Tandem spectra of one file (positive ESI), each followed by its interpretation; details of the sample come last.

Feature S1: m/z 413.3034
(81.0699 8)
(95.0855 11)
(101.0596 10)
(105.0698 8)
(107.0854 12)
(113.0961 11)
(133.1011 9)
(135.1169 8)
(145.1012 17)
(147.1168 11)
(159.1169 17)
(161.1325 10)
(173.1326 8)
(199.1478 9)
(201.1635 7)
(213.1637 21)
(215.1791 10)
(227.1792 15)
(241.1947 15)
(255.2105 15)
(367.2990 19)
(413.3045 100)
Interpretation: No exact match. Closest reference: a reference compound, CC(C=CC(=O)O)C1CCC2C3CCC4CC(O)CCC4(C)C3CC(O)C12C ([M+H-2H2O]+ 355.2632), shifted by +58.0419 (+C3H6O). That gives C27H41O3+. The scaffold is a hypothesis. Observed at 6.0 min.
Peaks:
  m/z 413.3045 precursor
  m/z 367.2990 C26H39O+
  m/z 255.2105 C19H27+
  m/z 241.1947 C18H25+
  m/z 227.1792 C17H23+
  m/z 215.1791 C16H23+
  m/z 213.1637 C16H21+
  m/z 201.1635 C15H21+
  m/z 199.1478 C15H19+
  m/z 173.1326 C13H17+
  m/z 161.1325 C12H17+
  m/z 159.1169 C12H15+
  m/z 147.1168 C11H15+
  m/z 145.1012 C11H13+
  m/z 135.1169 C10H15+
  m/z 133.1011 C10H13+
  m/z 107.0854 C8H11+
  m/z 105.0698 C8H9+
  m/z 95.0855 C7H11+

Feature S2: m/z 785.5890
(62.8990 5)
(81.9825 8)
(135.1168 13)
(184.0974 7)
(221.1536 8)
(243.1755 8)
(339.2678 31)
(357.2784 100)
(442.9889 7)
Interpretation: Composition C48H81O8+; not identified further. Class: Steroids and steroid derivatives. Observed at 6.1 min.
Ranked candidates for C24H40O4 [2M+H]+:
  Deoxycholic acid, CC(CCC(=O)O)C1CCC2C3CCC4CC(O)CCC4(C)C3CC(O)C12C (0.30)
  something else (0.70)
Peaks:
  m/z 357.2784 C24H37O2+
  m/z 339.2678 C24H35O+
  m/z 221.1536 C14H21O2+
  m/z 135.1168 C10H15+

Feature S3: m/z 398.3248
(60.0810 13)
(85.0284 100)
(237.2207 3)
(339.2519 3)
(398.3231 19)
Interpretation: Level 3: CAR 16:1 | C23H43NO4 | [M+H]+. Observed at 6.4 min.
Peaks:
  m/z 398.3231 precursor
  m/z 85.0284 C4H5O2+
  m/z 60.0810 C3H10N+

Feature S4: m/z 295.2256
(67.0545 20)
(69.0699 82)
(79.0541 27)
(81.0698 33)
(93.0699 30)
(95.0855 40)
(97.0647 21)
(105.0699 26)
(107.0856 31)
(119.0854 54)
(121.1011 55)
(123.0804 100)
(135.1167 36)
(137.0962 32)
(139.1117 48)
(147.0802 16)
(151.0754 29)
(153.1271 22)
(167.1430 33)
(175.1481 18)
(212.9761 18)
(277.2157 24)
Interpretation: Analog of FA 18:2;O; mass difference -2.0157, -H2. Formula C18H30O3, [M+H]+. The formula is firmer than the structure. Observed at 5.6 min.
Peaks:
  m/z 277.2157 C18H29O2+
  m/z 153.1271 C10H17O+
  m/z 139.1117 C9H15O+
  m/z 137.0962 C9H13O+
  m/z 135.1167 C10H15+
  m/z 123.0804 C8H11O+
  m/z 121.1011 C9H13+
  m/z 119.0854 C9H11+
  m/z 107.0856 C8H11+
  m/z 105.0699 C8H9+
  m/z 97.0647 C6H9O+
  m/z 95.0855 C7H11+
  m/z 93.0699 C7H9+
  m/z 81.0698 C6H9+
  m/z 79.0541 C6H7+
  m/z 69.0699 C5H9+
  m/z 67.0545 C5H7+

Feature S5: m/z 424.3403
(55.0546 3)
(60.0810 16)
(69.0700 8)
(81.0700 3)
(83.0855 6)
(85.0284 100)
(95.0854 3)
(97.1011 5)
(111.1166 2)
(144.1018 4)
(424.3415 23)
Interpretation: Composition C25H46NO4+; not identified further. Class: Fatty Acyls. Observed at 6.5 min.
Peaks:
  m/z 424.3415 precursor
  m/z 97.1011 C7H13+
  m/z 85.0284 C4H5O2+
  m/z 83.0855 C6H11+
  m/z 69.0700 C5H9+
  m/z 60.0810 C3H10N+

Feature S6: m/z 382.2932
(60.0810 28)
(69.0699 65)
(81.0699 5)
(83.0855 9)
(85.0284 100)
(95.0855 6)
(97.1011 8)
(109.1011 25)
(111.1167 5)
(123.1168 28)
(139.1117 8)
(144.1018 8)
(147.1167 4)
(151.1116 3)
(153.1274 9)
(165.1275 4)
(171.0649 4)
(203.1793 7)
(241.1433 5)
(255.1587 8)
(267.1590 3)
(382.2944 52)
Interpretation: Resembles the [M+H]+ spectrum of CAR 18:2 (m/z 424.3421); the precursor differs by -C3H6. Likely C22H39NO4, observed as [M+H]+. Likely change: C3H6 fewer (shorter chain). The link is tentative. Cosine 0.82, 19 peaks. Observed at 5.7 min.
Peaks:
  m/z 382.2944 precursor
  m/z 203.1793 C15H23+
  m/z 147.1167 C11H15+
  m/z 144.1018 C7H14NO2+
  m/z 123.1168 C9H15+
  m/z 111.1167 C8H15+
  m/z 109.1011 C8H13+
  m/z 97.1011 C7H13+
  m/z 95.0855 C7H11+
  m/z 85.0284 C4H5O2+
  m/z 83.0855 C6H11+
  m/z 81.0699 C6H9+
  m/z 69.0699 C5H9+
  m/z 60.0810 C3H10N+

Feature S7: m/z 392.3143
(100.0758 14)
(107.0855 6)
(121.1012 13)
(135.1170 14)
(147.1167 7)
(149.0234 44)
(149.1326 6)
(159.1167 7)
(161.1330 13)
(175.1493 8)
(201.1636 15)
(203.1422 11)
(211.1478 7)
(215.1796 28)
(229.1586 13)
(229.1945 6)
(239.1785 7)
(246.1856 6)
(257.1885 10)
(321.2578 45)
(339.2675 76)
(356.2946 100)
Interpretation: Composition C24H42NO3+; not identified further. Class: Steroids and steroid derivatives. Observed at 6.0 min.
Peaks:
  m/z 356.2946 C24H38NO+
  m/z 339.2675 C24H35O+
  m/z 321.2578 C24H33+
  m/z 246.1856 C16H24NO+
  m/z 229.1945 C17H25+
  m/z 215.1796 C16H23+
  m/z 211.1478 C16H19+
  m/z 203.1422 C14H19O+
  m/z 201.1636 C15H21+
  m/z 161.1330 C12H17+
  m/z 159.1167 C12H15+
  m/z 149.1326 C11H17+
  m/z 149.0234 C8H5O3+
  m/z 147.1167 C11H15+
  m/z 135.1170 C10H15+
  m/z 121.1012 C9H13+
  m/z 107.0855 C8H11+
  m/z 100.0758 C5H10NO+

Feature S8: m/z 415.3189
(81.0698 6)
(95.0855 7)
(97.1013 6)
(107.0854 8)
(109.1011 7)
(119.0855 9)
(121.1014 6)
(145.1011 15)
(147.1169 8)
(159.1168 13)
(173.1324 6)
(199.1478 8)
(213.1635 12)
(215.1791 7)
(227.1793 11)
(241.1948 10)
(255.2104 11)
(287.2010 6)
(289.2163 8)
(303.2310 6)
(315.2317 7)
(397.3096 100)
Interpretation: trihydroxycholestanoic acid, C27H46O5, [M+H-2H2O]+, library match (level 2). SMILES CC(CCCC(C)C1CCC2C3C(O)CC4CC(O)CCC4(C)C3CC(O)C12C)C(=O)O Stereochemistry is not determined. Belongs to Steroids and steroid derivatives. Observed at 6.8 min.
Peaks:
  m/z 397.3096 C27H41O2+
  m/z 315.2317 C21H31O2+
  m/z 303.2310 C20H31O2+
  m/z 289.2163 C19H29O2+
  m/z 287.2010 C19H27O2+
  m/z 255.2104 C19H27+
  m/z 241.1948 C18H25+
  m/z 227.1793 C17H23+
  m/z 215.1791 C16H23+
  m/z 213.1635 C16H21+
  m/z 199.1478 C15H19+
  m/z 173.1324 C13H17+
  m/z 159.1168 C12H15+
  m/z 147.1169 C11H15+
  m/z 145.1011 C11H13+
  m/z 121.1014 C9H13+
  m/z 119.0855 C9H11+
  m/z 109.1011 C8H13+
  m/z 107.0854 C8H11+
  m/z 95.0855 C7H11+

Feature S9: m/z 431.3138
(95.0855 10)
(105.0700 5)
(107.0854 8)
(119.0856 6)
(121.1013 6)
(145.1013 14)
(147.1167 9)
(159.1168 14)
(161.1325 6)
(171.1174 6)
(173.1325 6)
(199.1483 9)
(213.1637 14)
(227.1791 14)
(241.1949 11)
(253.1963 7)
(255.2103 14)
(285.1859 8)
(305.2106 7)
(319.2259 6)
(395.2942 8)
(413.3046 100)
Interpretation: C27H46O6, [M+H-2H2O]+, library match (level 2). SMILES CC(CCCC(CO)C(=O)O)C1CCC2C3C(O)CC4CC(O)CCC4(C)C3CC(O)C12C. Observed at 5.7 min.
Peaks:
  m/z 413.3046 C27H41O3+
  m/z 395.2942 C27H39O2+
  m/z 319.2259 C20H31O3+
  m/z 305.2106 C19H29O3+
  m/z 255.2103 C19H27+
  m/z 241.1949 C18H25+
  m/z 227.1791 C17H23+
  m/z 213.1637 C16H21+
  m/z 199.1483 C15H19+
  m/z 173.1325 C13H17+
  m/z 171.1174 C13H15+
  m/z 161.1325 C12H17+
  m/z 159.1168 C12H15+
  m/z 147.1167 C11H15+
  m/z 145.1013 C11H13+
  m/z 121.1013 C9H13+
  m/z 119.0856 C9H11+
  m/z 107.0854 C8H11+
  m/z 105.0700 C8H9+
  m/z 95.0855 C7H11+

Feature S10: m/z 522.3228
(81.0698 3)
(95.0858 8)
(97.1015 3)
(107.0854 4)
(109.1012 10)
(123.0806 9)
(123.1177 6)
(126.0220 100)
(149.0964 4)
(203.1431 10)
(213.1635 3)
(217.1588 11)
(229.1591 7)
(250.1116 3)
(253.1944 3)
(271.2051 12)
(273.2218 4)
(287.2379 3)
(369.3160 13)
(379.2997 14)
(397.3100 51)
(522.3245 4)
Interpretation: Ion C29H48NO5S+, likely [M+H]+ of C29H47NO5S; structure open. Observed at 5.7 min.
Peaks:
  m/z 522.3245 precursor
  m/z 397.3100 C27H41O2+
  m/z 379.2997 C27H39O+
  m/z 369.3160 C26H41O+
  m/z 271.2051 C19H27O+
  m/z 229.1591 C16H21O+
  m/z 217.1588 C15H21O+
  m/z 203.1431 C14H19O+
  m/z 126.0220 C2H8NO3S+
  m/z 123.1177 C9H15+
  m/z 123.0806 C8H11O+
  m/z 109.1012 C8H13+
  m/z 107.0854 C8H11+
  m/z 95.0858 C7H11+

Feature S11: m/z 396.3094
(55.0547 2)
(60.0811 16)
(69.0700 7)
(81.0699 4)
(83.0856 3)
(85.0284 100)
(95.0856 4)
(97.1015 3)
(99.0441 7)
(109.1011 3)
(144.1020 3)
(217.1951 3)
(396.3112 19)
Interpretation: Composition C23H42NO4+; not identified further. Class: Fatty Acyls. Observed at 6.1 min.
Peaks:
  m/z 396.3112 precursor
  m/z 99.0441 C5H7O2+
  m/z 85.0284 C4H5O2+
  m/z 69.0700 C5H9+
  m/z 60.0811 C3H10N+

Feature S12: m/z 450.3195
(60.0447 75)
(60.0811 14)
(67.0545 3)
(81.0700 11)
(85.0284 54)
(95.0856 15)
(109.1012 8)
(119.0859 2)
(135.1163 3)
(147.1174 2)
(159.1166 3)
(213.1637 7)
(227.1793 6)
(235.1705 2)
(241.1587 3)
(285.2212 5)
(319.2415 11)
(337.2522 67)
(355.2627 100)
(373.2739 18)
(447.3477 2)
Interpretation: Fragments are those of a acylcarnitine. Mass fits CAR 19:4;O, C26H43NO5, as [M+H]+. Observed at 6.7 min.
Peaks:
  m/z 373.2739 C24H37O3+
  m/z 355.2627 C24H35O2+
  m/z 337.2522 C24H33O+
  m/z 319.2415 C24H31+
  m/z 285.2212 C20H29O+
  m/z 227.1793 C17H23+
  m/z 213.1637 C16H21+
  m/z 109.1012 C8H13+
  m/z 95.0856 C7H11+
  m/z 85.0284 C4H5O2+
  m/z 81.0700 C6H9+
  m/z 60.0811 C3H10N+
  m/z 60.0447 C2H6NO+

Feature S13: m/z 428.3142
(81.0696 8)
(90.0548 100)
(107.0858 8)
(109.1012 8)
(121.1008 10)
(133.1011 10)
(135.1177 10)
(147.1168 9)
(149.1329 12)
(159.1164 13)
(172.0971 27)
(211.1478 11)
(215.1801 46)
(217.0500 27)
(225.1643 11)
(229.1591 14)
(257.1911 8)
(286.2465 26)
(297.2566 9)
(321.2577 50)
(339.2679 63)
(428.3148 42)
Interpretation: Composition C27H42NO3+; not identified further. Class: Steroids and steroid derivatives. Observed at 6.1 min.
Peaks:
  m/z 428.3148 precursor
  m/z 339.2679 C24H35O+
  m/z 321.2577 C24H33+
  m/z 297.2566 C22H33+
  m/z 229.1591 C16H21O+
  m/z 225.1643 C17H21+
  m/z 215.1801 C16H23+
  m/z 211.1478 C16H19+
  m/z 172.0971 C8H14NO3+
  m/z 159.1164 C12H15+
  m/z 149.1329 C11H17+
  m/z 147.1168 C11H15+
  m/z 135.1177 C10H15+
  m/z 133.1011 C10H13+
  m/z 121.1008 C9H13+
  m/z 109.1012 C8H13+
  m/z 107.0858 C8H11+
  m/z 90.0548 C3H8NO2+
  m/z 81.0696 C6H9+

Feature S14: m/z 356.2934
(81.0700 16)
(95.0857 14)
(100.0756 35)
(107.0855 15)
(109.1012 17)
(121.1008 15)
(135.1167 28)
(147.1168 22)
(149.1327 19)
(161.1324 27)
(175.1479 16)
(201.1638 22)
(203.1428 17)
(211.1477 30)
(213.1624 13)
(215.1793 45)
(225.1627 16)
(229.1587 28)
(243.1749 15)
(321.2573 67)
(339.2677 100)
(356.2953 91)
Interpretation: Composition C24H38NO+; not identified further. Class: Steroids and steroid derivatives. Observed at 6.0 min.
Peaks:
  m/z 356.2953 precursor
  m/z 339.2677 C24H35O+
  m/z 321.2573 C24H33+
  m/z 243.1749 C17H23O+
  m/z 229.1587 C16H21O+
  m/z 225.1627 C17H21+
  m/z 215.1793 C16H23+
  m/z 211.1477 C16H19+
  m/z 203.1428 C14H19O+
  m/z 201.1638 C15H21+
  m/z 175.1479 C13H19+
  m/z 161.1324 C12H17+
  m/z 149.1327 C11H17+
  m/z 147.1168 C11H15+
  m/z 135.1167 C10H15+
  m/z 121.1008 C9H13+
  m/z 109.1012 C8H13+
  m/z 107.0855 C8H11+
  m/z 100.0756 C5H10NO+
  m/z 95.0857 C7H11+
  m/z 81.0700 C6H9+

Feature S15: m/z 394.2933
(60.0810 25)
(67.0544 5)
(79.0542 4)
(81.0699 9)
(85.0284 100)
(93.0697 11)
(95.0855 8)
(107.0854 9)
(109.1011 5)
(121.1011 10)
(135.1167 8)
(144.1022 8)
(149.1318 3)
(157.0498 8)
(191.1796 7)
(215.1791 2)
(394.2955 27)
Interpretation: Composition C23H40NO4+; not identified further. Class: Fatty Acyls. Observed at 5.9 min.
Peaks:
  m/z 394.2955 precursor
  m/z 191.1796 C14H23+
  m/z 157.0498 C7H9O4+
  m/z 144.1022 C7H14NO2+
  m/z 135.1167 C10H15+
  m/z 121.1011 C9H13+
  m/z 109.1011 C8H13+
  m/z 107.0854 C8H11+
  m/z 95.0855 C7H11+
  m/z 93.0697 C7H9+
  m/z 85.0284 C4H5O2+
  m/z 81.0699 C6H9+
  m/z 79.0542 C6H7+
  m/z 67.0544 C5H7+
  m/z 60.0810 C3H10N+

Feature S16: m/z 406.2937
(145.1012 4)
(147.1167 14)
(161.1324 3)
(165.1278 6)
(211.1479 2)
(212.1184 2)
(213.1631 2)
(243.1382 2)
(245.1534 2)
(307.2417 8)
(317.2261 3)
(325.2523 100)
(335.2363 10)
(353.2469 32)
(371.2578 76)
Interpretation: Composition C24H40NO4+; not identified further. Observed at 6.3 min.
Peaks:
  m/z 371.2578 C24H35O3+
  m/z 353.2469 C24H33O2+
  m/z 335.2363 C24H31O+
  m/z 325.2523 C23H33O+
  m/z 307.2417 C23H31+
  m/z 165.1278 C11H17O+
  m/z 147.1167 C11H15+

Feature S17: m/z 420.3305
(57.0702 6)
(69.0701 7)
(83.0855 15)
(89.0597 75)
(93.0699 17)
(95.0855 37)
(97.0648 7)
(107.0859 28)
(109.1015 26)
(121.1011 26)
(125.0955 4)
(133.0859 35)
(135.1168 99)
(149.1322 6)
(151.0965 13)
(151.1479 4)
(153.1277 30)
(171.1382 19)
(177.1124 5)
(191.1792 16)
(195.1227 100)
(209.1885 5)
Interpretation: Ion C22H46NO6+, likely [M+NH4]+ of C22H42O6; structure open. Observed at 6.5 min.
Peaks:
  m/z 195.1227 C8H19O5+
  m/z 191.1792 C14H23+
  m/z 171.1382 C10H19O2+
  m/z 153.1277 C10H17O+
  m/z 151.0965 C6H15O4+
  m/z 149.1322 C11H17+
  m/z 135.1168 C10H15+
  m/z 121.1011 C9H13+
  m/z 109.1015 C8H13+
  m/z 107.0859 C8H11+
  m/z 97.0648 C6H9O+
  m/z 95.0855 C7H11+
  m/z 93.0699 C7H9+
  m/z 83.0855 C6H11+
  m/z 69.0701 C5H9+
  m/z 57.0702 C4H9+

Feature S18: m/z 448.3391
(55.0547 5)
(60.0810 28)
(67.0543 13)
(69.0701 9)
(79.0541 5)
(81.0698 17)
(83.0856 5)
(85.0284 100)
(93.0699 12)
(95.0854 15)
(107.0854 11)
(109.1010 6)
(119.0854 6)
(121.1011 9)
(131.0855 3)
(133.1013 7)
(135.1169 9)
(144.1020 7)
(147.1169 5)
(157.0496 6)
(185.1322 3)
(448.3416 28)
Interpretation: CAR 20:4, C27H45NO4, [M+H]+ (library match). The chain is known only by its carbons and double bonds. Observed at 6.5 min.
Peaks:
  m/z 448.3416 precursor
  m/z 185.1322 C14H17+
  m/z 157.0496 C7H9O4+
  m/z 147.1169 C11H15+
  m/z 144.1020 C7H14NO2+
  m/z 135.1169 C10H15+
  m/z 133.1013 C10H13+
  m/z 121.1011 C9H13+
  m/z 119.0854 C9H11+
  m/z 109.1010 C8H13+
  m/z 107.0854 C8H11+
  m/z 95.0854 C7H11+
  m/z 93.0699 C7H9+
  m/z 85.0284 C4H5O2+
  m/z 83.0856 C6H11+
  m/z 81.0698 C6H9+
  m/z 79.0541 C6H7+
  m/z 69.0701 C5H9+
  m/z 67.0543 C5H7+
  m/z 60.0810 C3H10N+
  m/z 55.0547 C4H7+

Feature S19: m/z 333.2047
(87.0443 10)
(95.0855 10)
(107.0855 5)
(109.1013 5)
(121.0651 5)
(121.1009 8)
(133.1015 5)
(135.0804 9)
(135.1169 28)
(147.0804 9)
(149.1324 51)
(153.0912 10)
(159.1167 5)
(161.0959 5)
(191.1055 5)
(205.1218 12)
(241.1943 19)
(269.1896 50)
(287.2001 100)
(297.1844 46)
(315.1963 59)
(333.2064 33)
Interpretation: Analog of Steviol (C=C1CC23CCC4C(C)(C(=O)O)CCCC4(C)C2CCC1(O)C3); mass difference +13.9793, +O -H2. Ion C20H29O4+, neutral C20H28O4. Probably CH2 oxidized to a carbonyl; the site is not known. Treat the relationship as a lead only. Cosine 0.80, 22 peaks. Observed at 5.7 min.
Peaks:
  m/z 333.2064 precursor
  m/z 315.1963 C20H27O3+
  m/z 297.1844 C20H25O2+
  m/z 287.2001 C19H27O2+
  m/z 269.1896 C19H25O+
  m/z 241.1943 C18H25+
  m/z 205.1218 C13H17O2+
  m/z 161.0959 C11H13O+
  m/z 159.1167 C12H15+
  m/z 153.0912 C9H13O2+
  m/z 149.1324 C11H17+
  m/z 147.0804 C10H11O+
  m/z 135.1169 C10H15+
  m/z 135.0804 C9H11O+
  m/z 133.1015 C10H13+
  m/z 121.1009 C9H13+
  m/z 121.0651 C8H9O+
  m/z 109.1013 C8H13+
  m/z 107.0855 C8H11+
  m/z 95.0855 C7H11+

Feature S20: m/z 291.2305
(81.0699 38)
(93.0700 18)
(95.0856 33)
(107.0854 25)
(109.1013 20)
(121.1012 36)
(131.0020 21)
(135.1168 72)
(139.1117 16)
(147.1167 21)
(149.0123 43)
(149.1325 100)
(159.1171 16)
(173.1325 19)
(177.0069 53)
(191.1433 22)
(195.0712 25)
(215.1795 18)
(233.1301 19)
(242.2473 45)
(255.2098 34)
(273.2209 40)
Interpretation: Composition C19H31O2+; not identified further. Observed at 5.6 min.
Ranked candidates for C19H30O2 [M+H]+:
  androst-5-en-3beta,17beta-diol, CC12CCC(O)CC1=CCC1C2CCC2(C)C(O)CCC12 (0.11)
  something else (0.89)
Peaks:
  m/z 273.2209 C19H29O+
  m/z 255.2098 C19H27+
  m/z 215.1795 C16H23+
  m/z 191.1433 C13H19O+
  m/z 173.1325 C13H17+
  m/z 159.1171 C12H15+
  m/z 149.1325 C11H17+
  m/z 147.1167 C11H15+
  m/z 139.1117 C9H15O+
  m/z 135.1168 C10H15+
  m/z 121.1012 C9H13+
  m/z 109.1013 C8H13+
  m/z 107.0854 C8H11+
  m/z 95.0856 C7H11+
  m/z 93.0700 C7H9+
  m/z 81.0699 C6H9+

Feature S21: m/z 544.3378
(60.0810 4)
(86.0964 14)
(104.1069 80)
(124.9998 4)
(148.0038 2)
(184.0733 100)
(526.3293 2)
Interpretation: [M+H]+ of LPC 20:4, C28H50NO7P (rule-based lipid annotation). Double-bond position and branching are not determined. Observed at 6.7 min.
Peaks:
  m/z 184.0733 C5H15NO4P+
  m/z 104.1069 C5H14NO+
  m/z 86.0964 C5H12N+

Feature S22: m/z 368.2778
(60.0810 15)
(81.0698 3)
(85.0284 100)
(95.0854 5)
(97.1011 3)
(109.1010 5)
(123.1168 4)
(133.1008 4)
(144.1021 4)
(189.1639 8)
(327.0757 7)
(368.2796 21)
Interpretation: Composition C21H38NO4+; not identified further. Class: Fatty Acyls. Observed at 5.6 min.
Peaks:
  m/z 368.2796 precursor
  m/z 189.1639 C14H21+
  m/z 144.1021 C7H14NO2+
  m/z 109.1010 C8H13+
  m/z 95.0854 C7H11+
  m/z 85.0284 C4H5O2+
  m/z 60.0810 C3H10N+

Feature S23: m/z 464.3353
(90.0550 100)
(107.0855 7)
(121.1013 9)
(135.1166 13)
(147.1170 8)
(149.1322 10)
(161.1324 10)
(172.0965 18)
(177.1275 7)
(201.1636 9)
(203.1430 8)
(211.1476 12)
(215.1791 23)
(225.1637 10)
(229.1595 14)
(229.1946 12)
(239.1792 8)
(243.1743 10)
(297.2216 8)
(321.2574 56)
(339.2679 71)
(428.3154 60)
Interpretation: [M+H]+ of Ala-DCA (C27H45NO5); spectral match. CC(NC(=O)CCC(C)C1CCC2C3CCC4CC(O)CCC4(C)C3CC(O)C12C)C(=O)O The isomer Alanine conjugated chenodeoxycholic acid (CC(NC(=O)CCC(C)C1CCC2C3C(O)CC4CC(O)CCC4(C)C3CCC12C)C(=O)O) fits about as well. Observed at 6.0 min.
Peaks:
  m/z 428.3154 C27H42NO3+
  m/z 339.2679 C24H35O+
  m/z 321.2574 C24H33+
  m/z 243.1743 C17H23O+
  m/z 239.1792 C18H23+
  m/z 229.1946 C17H25+
  m/z 229.1595 C16H21O+
  m/z 225.1637 C17H21+
  m/z 215.1791 C16H23+
  m/z 211.1476 C16H19+
  m/z 203.1430 C14H19O+
  m/z 201.1636 C15H21+
  m/z 177.1275 C12H17O+
  m/z 172.0965 C8H14NO3+
  m/z 161.1324 C12H17+
  m/z 149.1322 C11H17+
  m/z 147.1170 C11H15+
  m/z 135.1166 C10H15+
  m/z 121.1013 C9H13+
  m/z 107.0855 C8H11+
  m/z 90.0550 C3H8NO2+

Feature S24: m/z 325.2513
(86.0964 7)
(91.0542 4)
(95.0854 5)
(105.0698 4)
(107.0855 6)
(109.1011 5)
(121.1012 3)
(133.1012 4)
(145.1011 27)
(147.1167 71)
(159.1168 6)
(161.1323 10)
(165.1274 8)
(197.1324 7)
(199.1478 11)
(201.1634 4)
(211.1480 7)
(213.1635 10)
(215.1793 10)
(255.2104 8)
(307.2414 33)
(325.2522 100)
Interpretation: Composition C23H33O+; not identified further. Observed at 6.3 min.
Peaks:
  m/z 325.2522 precursor
  m/z 307.2414 C23H31+
  m/z 255.2104 C19H27+
  m/z 215.1793 C16H23+
  m/z 213.1635 C16H21+
  m/z 211.1480 C16H19+
  m/z 201.1634 C15H21+
  m/z 199.1478 C15H19+
  m/z 197.1324 C15H17+
  m/z 165.1274 C11H17O+
  m/z 161.1323 C12H17+
  m/z 159.1168 C12H15+
  m/z 147.1167 C11H15+
  m/z 145.1011 C11H13+
  m/z 133.1012 C10H13+
  m/z 121.1012 C9H13+
  m/z 109.1011 C8H13+
  m/z 107.0855 C8H11+
  m/z 105.0698 C8H9+
  m/z 95.0854 C7H11+
  m/z 91.0542 C7H7+

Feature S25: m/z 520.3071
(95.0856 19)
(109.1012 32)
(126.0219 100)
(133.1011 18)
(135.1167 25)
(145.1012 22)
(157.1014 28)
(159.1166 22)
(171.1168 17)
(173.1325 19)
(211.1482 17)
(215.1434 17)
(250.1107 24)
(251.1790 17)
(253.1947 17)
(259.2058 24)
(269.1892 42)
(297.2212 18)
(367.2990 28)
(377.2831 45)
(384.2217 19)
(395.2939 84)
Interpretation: Formula only (level 4): ion C29H46NO5S+; adduct uncertain. Observed at 6.4 min.
Peaks:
  m/z 395.2939 C27H39O2+
  m/z 377.2831 C27H37O+
  m/z 367.2990 C26H39O+
  m/z 297.2212 C21H29O+
  m/z 269.1892 C19H25O+
  m/z 259.2058 C18H27O+
  m/z 253.1947 C19H25+
  m/z 251.1790 C19H23+
  m/z 250.1107 C10H20NO4S+
  m/z 215.1434 C15H19O+
  m/z 211.1482 C16H19+
  m/z 173.1325 C13H17+
  m/z 171.1168 C13H15+
  m/z 159.1166 C12H15+
  m/z 157.1014 C12H13+
  m/z 145.1012 C11H13+
  m/z 135.1167 C10H15+
  m/z 133.1011 C10H13+
  m/z 126.0219 C2H8NO3S+
  m/z 109.1012 C8H13+
  m/z 95.0856 C7H11+

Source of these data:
Organism or sample type: Panthera leo
Instrument: Q Exactive
Method: LC-MS/MS, Q Exactive, DDA
Material: feces
Extract: 50% methanol
Data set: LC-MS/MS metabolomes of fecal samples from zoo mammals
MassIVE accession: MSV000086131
